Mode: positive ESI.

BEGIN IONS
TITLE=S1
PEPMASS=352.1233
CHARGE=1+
334.1130 184 C13H20NO9+ (loss of H2O)
274.0921 999 C11H16NO7+ (loss of C2H6O3)
256.0819 141 C11H14NO6+ (loss of C2H8O4)
232.0812 102 C9H14NO6+
214.0703 122 C9H12NO5+
197.0447 240
196.0606 145
179.0340 224 C9H7O4+
167.0339 266 C8H7O4+
151.0387 188 C8H7O3+
150.0549 128 C8H8NO2+
136.0395 95 C7H6NO2+
123.0441 131 C7H7O2+
121.0284 622 C7H5O2+
112.0392 133 C5H6NO2+
110.0601 85 C6H8NO+
95.0491 130 C6H7O+
84.0445 89 C4H6NO+
81.0336 80 C5H5O+
68.0495 88 C4H6N+
67.0544 89 C5H7+
60.0446 200 C2H6NO+
END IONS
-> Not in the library, but it fragments like Aceneuramic acid (CC(=O)NC(C(O)CC(=O)C(=O)O)C(O)C(O)C(O)CO) offset by +42.0106 = +C2H2O. So [M+H]+ of C13H21NO10. The link is tentative. Elutes at 349 s.

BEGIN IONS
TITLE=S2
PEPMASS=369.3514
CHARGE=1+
369.3513 999 precursor
175.1483 138 C13H19+
161.1324 313 C12H17+
149.1325 176 C11H17+
147.1167 443 C11H15+
135.1168 305 C10H15+
133.1014 232 C10H13+
123.1167 141 C9H15+
121.1010 210 C9H13+
119.0856 222 C9H11+
109.1012 398 C8H13+
107.0856 290 C8H11+
105.0698 235 C8H9+
95.0855 586 C7H11+
93.0699 242 C7H9+
91.0541 145 C7H7+
83.0855 180 C6H11+
81.0699 569 C6H9+
69.0699 241 C5H9+
67.0544 251 C5H7+
57.0701 207 C4H9+
55.0545 171 C4H7+
END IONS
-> Ion formula C27H45+; adduct and structure open. (p = 1.00). Elutes at 349 s.

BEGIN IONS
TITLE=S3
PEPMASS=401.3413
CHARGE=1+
401.3415 999 precursor
383.3308 314 C27H43O+ (loss of H2O)
365.3188 122
184.0733 165
159.1171 67 C12H15+
135.1172 109 C10H15+
121.1010 125 C9H13+
109.1012 188 C8H13+
109.0647 521 C7H9O+
107.0856 114 C8H11+
105.0698 68 C8H9+
97.0649 423 C6H9O+
95.0856 296 C7H11+
93.0697 129 C7H9+
91.0541 66 C7H7+
86.0963 70
83.0853 236 C6H11+
81.0698 275 C6H9+
79.0543 75 C6H7+
69.0699 195 C5H9+
67.0543 144 C5H7+
55.0545 180 C4H7+
END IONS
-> Formula only (level 4): ion C27H45O2+; adduct uncertain. Elutes at 350 s.

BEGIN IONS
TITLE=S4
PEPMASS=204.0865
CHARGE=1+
204.0860 153 precursor
186.0761 127 C8H12NO4+ (loss of H2O)
168.0657 147 C8H10NO3+ (loss of 2 H2O)
162.0760 51
144.0655 482 C6H10NO3+ (loss of C2H4O2)
138.0550 999 C7H8NO2+ (loss of CH6O3)
127.0389 49 C6H7O3+ (loss of C2H7NO2)
126.0549 920 C6H8NO2+ (loss of C2H6O3)
112.9665 49
109.0282 72 C6H5O2+ (loss of C2H9NO3)
98.0601 212 C5H8NO+
97.0284 127 C5H5O2+
96.0443 273 C5H6NO+
85.0283 45 C4H5O2+
84.0807 44 C5H10N+
84.0444 893 C4H6NO+
81.0335 61 C5H5O+
80.0492 47 C5H6N+
70.0651 39 C4H8N+
69.0336 61 C4H5O+
60.0446 364 C2H6NO+
56.0497 51 C3H6N+
END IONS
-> Neutral formula C8H15NO6 ([M+H-H2O]+); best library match N-acetylglucosamine, SMILES CC(O)=NC1C(O)OC(CO)C(O)C1O. Could also be N-Acetyl-D-Mannosamine (CC(=O)NC(C=O)C(O)C(O)C(O)CO). Elutes at 353 s.

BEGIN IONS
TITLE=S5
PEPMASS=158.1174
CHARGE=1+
158.1174 269 precursor
140.0704 45
130.1226 69 C7H16NO+ (loss of CO)
116.9692 19
116.9606 49
116.0704 26
115.9640 61
112.1120 999 C7H14N+ (loss of CH2O2)
112.0756 195 C6H10NO+ (loss of C2H6O)
102.0549 220 C4H8NO2+ (loss of C4H8)
98.0600 75 C5H8NO+ (loss of C3H8O)
95.0853 18
86.0964 391 C5H12N+ (loss of C3H4O2)
84.0807 52 C5H10N+ (loss of C3H6O2)
84.0443 55 C4H6NO+ (loss of C4H10O)
75.9354 42
74.9376 51
70.0652 158 C4H8N+ (loss of C4H8O2)
69.0699 199 C5H9+ (loss of C3H7NO2)
67.0543 22
56.0498 354 C3H6N+
55.0546 27
END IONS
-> Likely formula C8H15NO2 ([M+H]+, ion C8H16NO2+). (p = 0.86). Elutes at 353 s.
Candidates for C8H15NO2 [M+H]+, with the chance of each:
  2-(ethenylamino)-4-methylpentanoic acid, C=CNC(CC(C)C)C(=O)O (13%)
  2-methyl-4-(2-methylpropyl)-1,3-oxazolidin-5-one, CC(C)CC1NC(C)OC1=O (4%)
  not listed (83%)

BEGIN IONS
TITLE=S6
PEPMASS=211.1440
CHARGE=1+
211.1442 999 precursor
193.9729 115
193.1213 47
183.1492 114 C10H19N2O+ (loss of CO)
169.9897 94
147.1165 38
146.9739 71
138.1275 96 C9H16N+ (loss of C2H3NO2)
133.1011 50
119.9570 36
114.0914 74 C6H12NO+ (loss of C5H7NO)
113.9635 55
105.0697 35
98.0600 294 C5H8NO+
95.0854 70
91.0543 52
86.0964 621 C5H12N+
81.0699 79
70.9580 40
70.0652 538 C4H8N+
69.0699 58
67.0543 52
END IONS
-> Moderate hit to Cyclo(proline-leucine), O=C1NC(CC(C)C)C(=O)N2CCCC12; C11H18N2O2 as [M+H]+. The formula is firmer than the structure. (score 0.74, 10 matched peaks). Elutes at 360 s.

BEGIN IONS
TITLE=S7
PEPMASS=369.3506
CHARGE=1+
369.3511 999 precursor
161.1323 350 C12H17+
149.1323 135 C11H17+
147.1167 452 C11H15+
135.1167 317 C10H15+
133.1010 176 C10H13+
121.1014 163 C9H13+
119.0858 230 C9H11+
109.1012 452 C8H13+
107.0855 290 C8H11+
105.0700 278 C8H9+
95.0855 584 C7H11+
93.0700 345 C7H9+
91.0543 158 C7H7+
83.0855 544 C6H11+
81.0699 646 C6H9+
79.0543 177 C6H7+
69.0700 277 C5H9+
67.0544 359 C5H7+
57.0701 156 C4H9+
56.9651 143
55.0546 299 C4H7+
END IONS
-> Ion formula C27H45+; adduct and structure open. Class: Steroids and steroid derivatives. (p = 1.00). Elutes at 360 s.

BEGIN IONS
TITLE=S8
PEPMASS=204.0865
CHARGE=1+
204.0861 165 precursor
186.0763 156 C8H12NO4+ (loss of H2O)
168.0655 117 C8H10NO3+ (loss of 2 H2O)
161.0122 123
144.0655 489 C6H10NO3+ (loss of C2H4O2)
143.0016 133
139.9821 59
138.0550 999 C7H8NO2+ (loss of CH6O3)
127.0389 57 C6H7O3+ (loss of C2H7NO2)
126.0550 927 C6H8NO2+ (loss of C2H6O3)
124.9910 56
109.0282 56 C6H5O2+ (loss of C2H9NO3)
98.0601 208 C5H8NO+
97.0283 132 C5H5O2+
96.0444 259 C5H6NO+
84.0444 856 C4H6NO+
81.0334 56 C5H5O+
70.0651 51 C4H8N+
69.0336 293 C4H5O+
68.0496 52 C4H6N+
60.0447 412 C2H6NO+
56.9651 66
END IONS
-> Level 2: N-acetylglucosamine | C8H15NO6 | [M+H-H2O]+ | O1C(O)C(N=C(C)O)C(O)C(O)C1CO Ambiguous: N-Acetyl-D-Mannosamine (CC(=O)NC(C=O)C(O)C(O)C(O)CO) fits too. Elutes at 364 s.

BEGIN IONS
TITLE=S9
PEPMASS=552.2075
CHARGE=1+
552.2072 485 precursor
534.1971 581 C26H32NO11+ (loss of H2O)
516.1863 999 C26H30NO10+ (loss of 2 H2O)
514.1713 144
500.1556 109 C25H26NO10+ (loss of CH8O2)
498.1804 48
496.1604 50
408.0941 52
406.0748 49
290.0143 66 C9H8NO10+
282.0087 45 C7H8NO11+
253.1952 241 C19H25+
251.1798 33
239.9613 42 C4H2NO11+
235.9674 35
199.1487 38
197.9518 55 C2NO10+
159.1167 73 C12H15+
157.1006 48 C12H13+
145.1009 44 C11H13+
143.0855 52 C11H11+
105.0698 64 C8H9+
END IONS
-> Formula only (level 4): ion C26H34NO12+; adduct uncertain. Elutes at 364 s.

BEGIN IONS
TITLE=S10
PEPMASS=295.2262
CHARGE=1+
295.2287 473 precursor
277.2168 999 C18H29O2+ (loss of H2O)
151.1117 233 C10H15O+
147.1167 222 C11H15+
135.1168 256 C10H15+
133.1012 240 C10H13+
121.1012 279 C9H13+
109.1013 397 C8H13+
107.0855 344 C8H11+
105.0697 257 C8H9+
95.0856 534 C7H11+
95.0490 209 C6H7O+
93.0697 598 C7H9+
91.0544 311 C7H7+
83.0853 230 C6H11+
81.0699 702 C6H9+
81.0334 259 C5H5O+
79.0542 439 C6H7+
71.0856 423 C5H11+
69.0700 447 C5H9+
67.0543 722 C5H7+
55.0546 503 C4H7+
END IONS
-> Ion formula C18H31O3+; adduct and structure open. (p = 1.00). Elutes at 364 s.

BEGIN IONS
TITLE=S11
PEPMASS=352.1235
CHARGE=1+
334.1135 231 C13H20NO9+ (loss of H2O)
274.0922 999 C11H16NO7+ (loss of C2H6O3)
256.0814 97 C11H14NO6+ (loss of C2H8O4)
232.0820 92 C9H14NO6+
214.0711 133 C9H12NO5+
197.0446 233
196.0607 117
179.0338 195 C9H7O4+
167.0341 289 C8H7O4+
154.0501 103 C7H8NO3+
151.0388 177 C8H7O3+
150.0550 107 C8H8NO2+
136.0397 95 C7H6NO2+
126.0552 91 C6H8NO2+
123.0440 125 C7H7O2+
122.0602 101 C7H8NO+
121.0284 568 C7H5O2+
112.0394 135 C5H6NO2+
84.0444 97 C4H6NO+
68.0496 109 C4H6N+
67.0543 99 C5H7+
60.0446 251 C2H6NO+
END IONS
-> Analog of Aceneuramic acid (CC(=O)NC(C(O)CC(=O)C(=O)O)C(O)C(O)C(O)CO); mass difference +42.0106, +C2H2O. Ion C13H22NO10+, neutral C13H21NO10. Elutes at 367 s.

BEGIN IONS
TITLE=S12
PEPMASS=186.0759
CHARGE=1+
186.0761 279 precursor
169.0610 87
168.0657 114 C8H10NO3+ (loss of H2O)
144.0655 349 C6H10NO3+ (loss of C2H2O)
140.1433 273
140.1070 105
140.0706 262 C7H10NO2+ (loss of CH2O2)
138.0550 304 C7H8NO2+ (loss of CH4O2)
126.0913 90
126.0549 999 C6H8NO2+ (loss of C2H4O2)
114.0550 160 C5H8NO2+ (loss of C3H4O2)
112.0757 111 C6H10NO+ (loss of C2H2O3)
98.0600 252 C5H8NO+ (loss of C3H4O3)
97.0285 113 C5H5O2+ (loss of C3H7NO2)
96.0444 156 C5H6NO+ (loss of C3H6O3)
85.0284 134 C4H5O2+
84.9596 115
84.0807 94 C5H10N+
84.0444 748 C4H6NO+
72.0807 92 C4H10N+
70.0652 157 C4H8N+
60.0447 110 C2H6NO+
END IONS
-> Ion formula C8H12NO4+; adduct and structure open. (p = 1.00). Elutes at 368 s.
Candidates, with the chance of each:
  CC(=O)NC1C2OCC(O2)C(O)C1O as [M+H-H2O]+ (8%)
  N-Acetyl-D-Mannosamine, CC(=O)NC(C=O)C(O)C(O)C(O)CO as [M+H-2H2O]+ (3%)
  not listed (89%)

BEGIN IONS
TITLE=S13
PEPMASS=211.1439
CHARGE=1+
211.1443 999 precursor
193.9729 116
183.1495 121 C10H19N2O+ (loss of CO)
169.9897 54
154.0736 40
147.1170 44
146.9741 86
138.1279 87 C9H16N+ (loss of C2H3NO2)
133.1011 56
114.0916 60 C6H12NO+ (loss of C5H7NO)
113.9637 38
105.0698 39
98.0601 316 C5H8NO+
95.0855 62
91.0542 36
86.0964 564 C5H12N+
84.0444 38
81.0700 65
70.0652 516 C4H8N+
69.0699 57
67.0544 63
55.0545 36
END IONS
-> Formula C11H18N2O2, ion [M+H]+. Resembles Cyclo(proline-leucine) (CC(C)CC1NC(=O)C2CCCN2C1=O) but not peak for peak; possibly an isomer. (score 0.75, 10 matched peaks). Elutes at 370 s.

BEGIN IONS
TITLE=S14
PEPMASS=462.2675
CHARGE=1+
462.2673 999 precursor
337.2525 642 C24H33O+
319.2419 247 C24H31+
227.1791 114 C17H23+
227.1433 150
213.1640 120 C16H21+
209.1325 232 C16H17+
208.0640 154 C7H14NO4S+
199.1481 136 C15H19+
185.1324 125 C14H17+
159.1168 178 C12H15+
157.1012 176 C12H13+
145.1011 160 C11H13+
133.1013 123 C10H13+
131.0856 113 C10H11+
126.0219 899 C2H8NO3S+
119.0856 147 C9H11+
107.0855 158 C8H11+
105.0699 187 C8H9+
95.0855 138 C7H11+
93.0698 129 C7H9+
81.0699 152 C6H9+
END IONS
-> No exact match. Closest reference: Taurocholic acid, CC(CCC(=O)NCCS(=O)(=O)O)C1CCC2C3C(O)CC4CC(O)CCC4(C)C3CC(O)C12C ([M+H-2H2O]+ 480.2778), shifted by -18.0106 (-H2O). Ion formula C26H40NO4S+. The formula is firmer than the structure. Elutes at 370 s.

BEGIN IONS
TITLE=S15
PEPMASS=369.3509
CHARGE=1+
369.3515 999 precursor
175.1483 147 C13H19+
161.1325 340 C12H17+
149.1328 129 C11H17+
147.1168 430 C11H15+
135.1167 316 C10H15+
133.1012 180 C10H13+
123.1169 111 C9H15+
121.1012 199 C9H13+
119.0857 175 C9H11+
109.1013 473 C8H13+
107.0855 252 C8H11+
105.0700 279 C8H9+
95.0855 579 C7H11+
93.0699 253 C7H9+
91.0543 174 C7H7+
83.0855 245 C6H11+
81.0698 591 C6H9+
69.0700 216 C5H9+
67.0544 209 C5H7+
57.0702 166 C4H9+
55.0547 146 C4H7+
END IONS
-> Ion formula C27H45+; adduct and structure open. (p = 1.00). Elutes at 371 s.

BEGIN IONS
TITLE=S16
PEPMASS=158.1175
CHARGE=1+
158.1174 471 precursor
148.0187 67
140.0706 120
130.1225 67 C7H16NO+ (loss of CO)
130.0078 136
125.0025 509
120.0233 55
116.0704 55 C5H10NO2+ (loss of C3H6)
112.1120 999 C7H14N+ (loss of CH2O2)
112.0756 497 C6H10NO+ (loss of C2H6O)
106.9919 679
102.0549 190 C4H8NO2+ (loss of C4H8)
98.0600 192 C5H8NO+ (loss of C3H8O)
97.0076 380
95.0491 64 C6H7O+ (loss of C2H9NO)
86.0964 330 C5H12N+ (loss of C3H4O2)
84.0808 130 C5H10N+ (loss of C3H6O2)
84.0444 117 C4H6NO+ (loss of C4H10O)
78.9970 339
70.0652 251 C4H8N+ (loss of C4H8O2)
69.0700 186 C5H9+ (loss of C3H7NO2)
56.0498 301 C3H6N+
END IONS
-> Ion formula C8H16NO2+; adduct and structure open. (p = 0.96). Elutes at 374 s.

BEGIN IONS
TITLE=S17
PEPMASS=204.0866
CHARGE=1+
204.0878 170 precursor
186.0764 151 C8H12NO4+ (loss of H2O)
168.0652 110 C8H10NO3+ (loss of 2 H2O)
163.0173 139
161.0121 106
145.0072 84
144.0655 464 C6H10NO3+ (loss of C2H4O2)
143.0015 123
139.9821 318
138.0550 906 C7H8NO2+ (loss of CH6O3)
127.0393 59 C6H7O3+ (loss of C2H7NO2)
126.0550 999 C6H8NO2+ (loss of C2H6O3)
109.0284 81 C6H5O2+ (loss of C2H9NO3)
98.0600 191 C5H8NO+
97.0286 94 C5H5O2+
96.0443 250 C5H6NO+
84.0444 906 C4H6NO+
81.0335 65 C5H5O+
80.9452 101
69.0336 278 C4H5O+
60.0447 499 C2H6NO+
56.9651 71
END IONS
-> Ion formula C8H14NO5+; adduct and structure open. (p = 1.00). Elutes at 375 s.

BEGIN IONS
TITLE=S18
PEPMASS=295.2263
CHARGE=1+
295.2275 369 precursor
277.2161 999 C18H29O2+ (loss of H2O)
179.1426 179 C12H19O+
151.1117 277 C10H15O+
135.1170 238 C10H15+
133.1011 258 C10H13+
121.1011 255 C9H13+
119.0859 208 C9H11+
109.1012 339 C8H13+
107.0858 407 C8H11+
105.0700 238 C8H9+
97.1010 190 C7H13+
95.0854 626 C7H11+
93.0700 613 C7H9+
91.0543 394 C7H7+
83.0854 223 C6H11+
81.0699 741 C6H9+
79.0542 393 C6H7+
71.0856 458 C5H11+
69.0700 371 C5H9+
67.0544 657 C5H7+
55.0545 424 C4H7+
END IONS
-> Ion formula C18H31O3+; adduct and structure open. (p = 1.00). Elutes at 375 s.

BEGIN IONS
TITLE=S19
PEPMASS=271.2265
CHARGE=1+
271.2261 184 precursor
235.2061 341 C16H27O+ (loss of 2 H2O)
217.1952 309 C16H25+ (loss of 3 H2O)
155.9747 126
145.1013 142
135.1171 128 C10H15+
123.1167 242 C9H15+
121.1005 199 C9H13+
119.0858 279
111.1165 127 C8H15+
109.1012 463 C8H13+
107.0854 148 C8H11+
97.1012 295 C7H13+
95.0855 999 C7H11+
93.0699 275 C7H9+
83.0857 430 C6H11+
81.0698 782 C6H9+
79.0542 237
69.0700 619 C5H9+
67.0544 628 C5H7+
57.0701 573 C4H9+
55.0546 417 C4H7+
END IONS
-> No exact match. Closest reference: 8-hydroxy-8-(3-octyloxiran-2-yl)octanoic acid, CCCCCCCCC1OC1C(O)CCCCCCC(=O)O ([M+H]+ 315.2530), shifted by -44.0262 (-C2H4O). Ion C16H31O3+, neutral C16H30O3. The formula is firmer than the structure. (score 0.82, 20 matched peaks). Elutes at 377 s.

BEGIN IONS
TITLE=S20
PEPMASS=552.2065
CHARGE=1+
552.2066 605 precursor
534.1957 700 C26H23F3N9O+ (loss of H2O)
516.1869 999 C26H21F3N9+ (loss of 2 H2O)
514.1725 111
500.1532 79
483.7761 54
408.0899 55
374.3607 44
253.1951 192
181.7861 50
159.1309 48
159.1175 83
129.1020 57 C6H13N2O+
105.0702 48
86.0962 72 C5H12N+
84.0806 76 C5H10N+
72.0805 79 C4H10N+
70.0652 178 C4H8N+
68.9410 44
END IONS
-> Ion C26H25F3N9O2+; neutral C26H24F3N9O2, RDBE 18; structure open. Elutes at 377 s.

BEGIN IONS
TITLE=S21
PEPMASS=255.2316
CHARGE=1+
237.2219 361 C16H29O+ (loss of H2O)
219.2103 436 C16H27+ (loss of 2 H2O)
149.1328 303
135.1174 423 C10H15+
130.1593 536
125.0962 244 C8H13O+
121.1013 296 C9H13+
113.9637 278
109.1014 419 C8H13+
107.0855 412 C8H11+
97.1012 363 C7H13+
95.0856 714 C7H11+
93.0700 515 C7H9+
85.1012 286 C6H13+
83.0854 739 C6H11+
81.0700 834 C6H9+
79.0543 250 C6H7+
71.0855 457 C5H11+
69.0700 890 C5H9+
67.0544 424 C5H7+
57.0702 999 C4H9+
55.0546 730 C4H7+
END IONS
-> Ion formula C16H31O2+; adduct and structure open. (p = 1.00). Elutes at 377 s.

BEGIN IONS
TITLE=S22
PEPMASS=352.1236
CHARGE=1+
334.1127 210 C13H20NO9+ (loss of H2O)
316.1026 87 C13H18NO8+ (loss of 2 H2O)
274.0923 999 C11H16NO7+ (loss of C2H6O3)
256.0814 101 C11H14NO6+ (loss of C2H8O4)
232.0818 117 C9H14NO6+
214.0710 135 C9H12NO5+
197.0445 233
196.0607 122
179.0340 231 C9H7O4+
178.0498 83 C9H8NO3+
167.0337 209 C8H7O4+
154.0500 116 C7H8NO3+
151.0391 208 C8H7O3+
150.0553 123 C8H8NO2+
130.0496 81 C5H8NO3+
123.0440 167 C7H7O2+
121.0285 592 C7H5O2+
112.0392 111 C5H6NO2+
110.0599 81 C6H8NO+
95.0491 83 C6H7O+
84.0444 100 C4H6NO+
60.0446 229 C2H6NO+
END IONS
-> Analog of Aceneuramic acid (CC(=O)NC(C(O)CC(=O)C(=O)O)C(O)C(O)C(O)CO); mass difference +42.0106, +C2H2O. That gives C13H21NO10 ([M+H]+). The formula is firmer than the structure. Elutes at 380 s.

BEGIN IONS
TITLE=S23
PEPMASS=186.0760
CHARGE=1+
186.0761 285 precursor
162.9891 158
146.9739 153
144.0656 393 C6H10NO3+ (loss of C2H2O)
141.9599 119
140.1435 241
140.0706 300 C7H10NO2+ (loss of CH2O2)
138.0551 213 C7H8NO2+ (loss of CH4O2)
126.0549 999 C6H8NO2+ (loss of C2H4O2)
122.9690 124
114.0551 152 C5H8NO2+ (loss of C3H4O2)
113.9637 497
112.0758 127 C6H10NO+ (loss of C2H2O3)
98.0601 251 C5H8NO+ (loss of C3H4O3)
96.0444 190 C5H6NO+ (loss of C3H6O3)
90.9476 121
85.0283 152 C4H5O2+
84.9597 190
84.0444 765 C4H6NO+
72.9372 210
70.0653 127 C4H8N+
60.0447 135 C2H6NO+
END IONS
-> Ion formula C8H12NO4+; adduct and structure open. (p = 1.00). Elutes at 381 s.
Candidates, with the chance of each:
  CC(=O)NC1C2OCC(O2)C(O)C1O as [M+H-H2O]+ (8%)
  N-Acetyl-D-Mannosamine, CC(=O)NC(C=O)C(O)C(O)C(O)CO as [M+H-2H2O]+ (3%)
  not listed (89%)

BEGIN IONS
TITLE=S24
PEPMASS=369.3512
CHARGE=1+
369.3508 999 precursor
175.1485 125 C13H19+
161.1324 316 C12H17+
149.1327 137 C11H17+
147.1168 509 C11H15+
135.1167 374 C10H15+
133.1012 152 C10H13+
123.1170 127 C9H15+
121.1011 131 C9H13+
119.0855 160 C9H11+
109.1012 385 C8H13+
107.0856 200 C8H11+
105.0699 205 C8H9+
95.0855 495 C7H11+
93.0698 274 C7H9+
91.0542 168 C7H7+
83.0854 135 C6H11+
81.0699 555 C6H9+
69.0700 233 C5H9+
67.0543 215 C5H7+
57.0701 150 C4H9+
55.0545 121 C4H7+
END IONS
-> Ion formula C27H45+; adduct and structure open. Class: Steroids and steroid derivatives. (p = 1.00). Elutes at 382 s.

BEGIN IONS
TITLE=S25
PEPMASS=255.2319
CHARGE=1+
237.2215 265 C16H29O+ (loss of H2O)
219.2113 438 C16H27+ (loss of 2 H2O)
149.1326 252
135.1165 342 C10H15+
130.1589 545
121.1012 287 C9H13+
113.9637 412
111.0804 207 C7H11O+
109.1012 304 C8H13+
107.0854 286 C8H11+
97.1013 338 C7H13+
97.0647 236 C6H9O+
95.0854 613 C7H11+
93.0701 395 C7H9+
83.0856 553 C6H11+
81.0699 777 C6H9+
79.0541 268 C6H7+
71.0856 393 C5H11+
69.0699 999 C5H9+
67.0543 432 C5H7+
57.0702 844 C4H9+
55.0545 666 C4H7+
END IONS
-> Ion formula C16H31O2+; adduct and structure open. Class: Fatty Acyls. (p = 1.00). Elutes at 388 s.

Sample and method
Source: Mus musculus
MS platform: Q Exactive
Preparation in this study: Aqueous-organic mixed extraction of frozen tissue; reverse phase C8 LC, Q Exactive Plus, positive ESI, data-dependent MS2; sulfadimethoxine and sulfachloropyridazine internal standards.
Time: 89 days post infection
Method: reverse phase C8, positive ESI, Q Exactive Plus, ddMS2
Material: colon contents
Treatment: Trypanosoma cruzi infection
Data set: Mice GIMap Large-Intestine Positive
MassIVE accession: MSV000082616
